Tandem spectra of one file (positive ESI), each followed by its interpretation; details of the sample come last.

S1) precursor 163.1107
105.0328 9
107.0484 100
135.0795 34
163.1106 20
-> Composition C11H15O+; not identified further. Confidence 1.00. Retention time: 5.8 min.
Ranked candidates for C11H16O2 [M+H-H2O]+: 1-(4-ethoxyphenyl)propan-1-ol, CCOc1ccc(C(O)CC)cc1, p=18%; none of these, p=82%
Peaks: 105.0328 C7H5O+ loss of C4H10; 107.0484 C7H7O+ loss of C4H8; 135.0795 C9H11O+ loss of C2H4; 163.1106 precursor

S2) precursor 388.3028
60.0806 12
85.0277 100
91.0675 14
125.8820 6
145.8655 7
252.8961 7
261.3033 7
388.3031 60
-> acylcarnitine; CAR 14:0;O; C21H41NO5; [M+H]+. Retention time: 5.8 min.
Peaks: 60.0806 C3H10N+; 85.0277 C4H5O2+; 388.3031 precursor

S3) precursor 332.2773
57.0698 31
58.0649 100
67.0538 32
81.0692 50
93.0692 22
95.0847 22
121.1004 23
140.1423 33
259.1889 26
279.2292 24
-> Composition C18H38NO4+; not identified further. Likely class: Fatty Acyls. Confidence 1.00. Retention time: 5.8 min.
Peaks: 57.0698 C4H9+; 67.0538 C5H7+; 81.0692 C6H9+; 93.0692 C7H9+; 95.0847 C7H11+; 121.1004 C9H13+; 259.1889 C14H27O4+ loss of C4H11N; 279.2292 C18H31O2+ loss of 2 H2O + NH3

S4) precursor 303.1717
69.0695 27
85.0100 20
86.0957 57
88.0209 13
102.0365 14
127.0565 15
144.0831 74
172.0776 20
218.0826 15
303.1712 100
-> C14H27N2O3S+; most likely C14H26N2O3S as [M+H]+. No structure assigned. Likely class: Carboxylic acids and derivatives. Confidence 0.92. Retention time: 5.9 min.
Peaks: 69.0695 C5H9+; 85.0100 C4H5S+; 86.0957 C5H12N+; 88.0209 C3H6NS+; 102.0365 C4H8NS+; 127.0565 C7H11S+ loss of C7H16N2O3; 144.0831 C7H14NS+ loss of C7H13NO3; 172.0776 C8H14NOS+ loss of C6H13NO2; 218.0826 C9H16NO3S+ loss of C5H11N; 303.1712 precursor

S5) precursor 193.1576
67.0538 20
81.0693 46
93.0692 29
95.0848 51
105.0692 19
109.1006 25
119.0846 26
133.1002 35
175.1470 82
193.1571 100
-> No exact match. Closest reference: 12-Hydroxy lauric acid, O=C(O)CCCCCCCCCCCO ([M+H-2H2O]+ 181.1587), shifted by +12.0000 (+C). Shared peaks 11, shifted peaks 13. Ion formula C13H21O+. Retention time: 5.9 min.
Peaks: 67.0538 C5H7+ loss of C8H14O; 81.0693 C6H9+ loss of C7H12O; 93.0692 C7H9+ loss of C6H12O; 95.0848 C7H11+ loss of C6H10O; 105.0692 C8H9+ loss of C5H12O; 109.1006 C8H13+ loss of C5H8O; 119.0846 C9H11+ loss of C4H10O; 133.1002 C10H13+ loss of C3H8O; 175.1470 C13H19+ loss of H2O; 193.1571 precursor

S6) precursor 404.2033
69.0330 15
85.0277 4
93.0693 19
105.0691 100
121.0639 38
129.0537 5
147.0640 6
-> C22H30NO6+; most likely C22H26O6 as [M+NH4]+. No structure assigned. Confidence 0.97. Retention time: 6.0 min.
Ranked candidates for C22H26O6 [M+NH4]+: Cc1ccc(C2OC3COC(c4ccc(C)cc4)OC3C(C(O)CO)O2)cc1, p=47%; Cc1ccc(C2OCC(C(O)C(O)C3COC(c4ccc(C)cc4)O3)O2)cc1, p=9%; Cc1ccccc1C1OC2COC(c3ccccc3C)OC2C(C(O)CO)O1, p=4%; Cc1ccc(C2OCC(C3OC(c4ccc(C)cc4)OC3C(O)CO)O2)cc1, p=3%; none of these, p=37%
Peaks: 69.0330 C4H5O+; 85.0277 C4H5O2+; 93.0693 C7H9+; 105.0691 C8H9+; 121.0639 C8H9O+; 129.0537 C6H9O3+; 147.0640 C6H11O4+

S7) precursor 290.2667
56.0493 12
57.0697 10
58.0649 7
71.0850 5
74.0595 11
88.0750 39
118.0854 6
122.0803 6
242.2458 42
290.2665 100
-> Composition C16H36NO3+; not identified further. Likely class: Organonitrogen compounds. Confidence 0.99. Retention time: 6.0 min.
Peaks: 56.0493 C3H6N+; 57.0697 C4H9+; 58.0649 C3H8N+; 71.0850 C5H11+; 74.0595 C3H8NO+; 88.0750 C4H10NO+; 118.0854 C5H12NO2+ loss of C11H24O; 122.0803 C4H12NO3+ loss of C12H24; 242.2458 C15H32NO+ loss of CH4O2; 290.2665 precursor

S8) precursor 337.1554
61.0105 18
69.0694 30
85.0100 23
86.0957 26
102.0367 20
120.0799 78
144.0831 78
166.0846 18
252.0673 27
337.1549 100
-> C17H25N2O3S+; most likely C17H24N2O3S as [M+H]+. No structure assigned. Likely class: Carboxylic acids and derivatives. Confidence 0.93. Retention time: 6.0 min.
Ranked candidates for C17H24N2O3S [M+H]+: CC(C)CC1NC(C(=O)NC(Cc2ccccc2)C(=O)O)CS1 (in silico), p=15%; none of these, p=85%
Peaks: 61.0105 C2H5S+; 69.0694 C5H9+; 85.0100 C4H5S+; 86.0957 C5H12N+; 102.0367 C4H8NS+; 120.0799 C8H10N+; 144.0831 C7H14NS+ loss of C10H11NO3; 166.0846 C9H12NO2+ loss of C8H13NOS; 252.0673 C12H14NO3S+ loss of C5H11N; 337.1549 precursor

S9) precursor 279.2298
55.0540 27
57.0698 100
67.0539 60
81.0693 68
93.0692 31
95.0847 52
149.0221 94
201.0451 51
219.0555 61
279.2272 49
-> Composition C18H31O2+; not identified further. Confidence 1.00. Retention time: 6.1 min.
Peaks: 55.0540 C4H7+; 57.0698 C4H9+; 67.0539 C5H7+; 81.0693 C6H9+ loss of C12H22O2; 93.0692 C7H9+ loss of C11H22O2; 95.0847 C7H11+ loss of C11H20O2; 279.2272 precursor

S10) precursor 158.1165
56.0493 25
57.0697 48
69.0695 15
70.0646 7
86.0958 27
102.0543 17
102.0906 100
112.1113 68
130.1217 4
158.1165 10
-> C8H16NO2+; most likely C8H15NO2 as [M+H]+. No structure assigned. Confidence 0.91. Retention time: 6.1 min.
Peaks: 56.0493 C3H6N+ loss of C5H10O2; 57.0697 C4H9+ loss of C4H7NO2; 69.0695 C5H9+ loss of C3H7NO2; 70.0646 C4H8N+ loss of C4H8O2; 86.0958 C5H12N+ loss of C3H4O2; 102.0543 C4H8NO2+ loss of C4H8; 102.0906 C5H12NO+ loss of C3H4O; 112.1113 C7H14N+ loss of CH2O2; 130.1217 C7H16NO+ loss of CO; 158.1165 precursor

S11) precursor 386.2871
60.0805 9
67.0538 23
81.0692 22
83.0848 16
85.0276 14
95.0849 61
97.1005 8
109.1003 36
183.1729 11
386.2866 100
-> Composition C21H40NO5+; not identified further. Likely class: Fatty Acyls. Confidence 1.00. Retention time: 6.1 min.
Peaks: 60.0805 C3H10N+; 67.0538 C5H7+; 81.0692 C6H9+; 83.0848 C6H11+; 85.0276 C4H5O2+; 95.0849 C7H11+; 97.1005 C7H13+; 109.1003 C8H13+; 183.1729 C12H23O+; 386.2866 precursor

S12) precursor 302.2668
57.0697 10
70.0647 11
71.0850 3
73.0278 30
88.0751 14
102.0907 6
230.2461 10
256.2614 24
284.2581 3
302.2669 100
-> C17H36NO3+; most likely C17H35NO3 as [M+H]+. No structure assigned. Confidence 0.76. Retention time: 6.1 min.
Peaks: 57.0697 C4H9+; 70.0647 C4H8N+; 71.0850 C5H11+; 73.0278 C3H5O2+; 88.0751 C4H10NO+; 102.0907 C5H12NO+; 230.2461 C14H32NO+ loss of C3H4O2; 256.2614 C16H34NO+ loss of CH2O2; 302.2669 precursor

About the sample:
Sample origin: Homo sapiens
MS platform: Q Exactive
Run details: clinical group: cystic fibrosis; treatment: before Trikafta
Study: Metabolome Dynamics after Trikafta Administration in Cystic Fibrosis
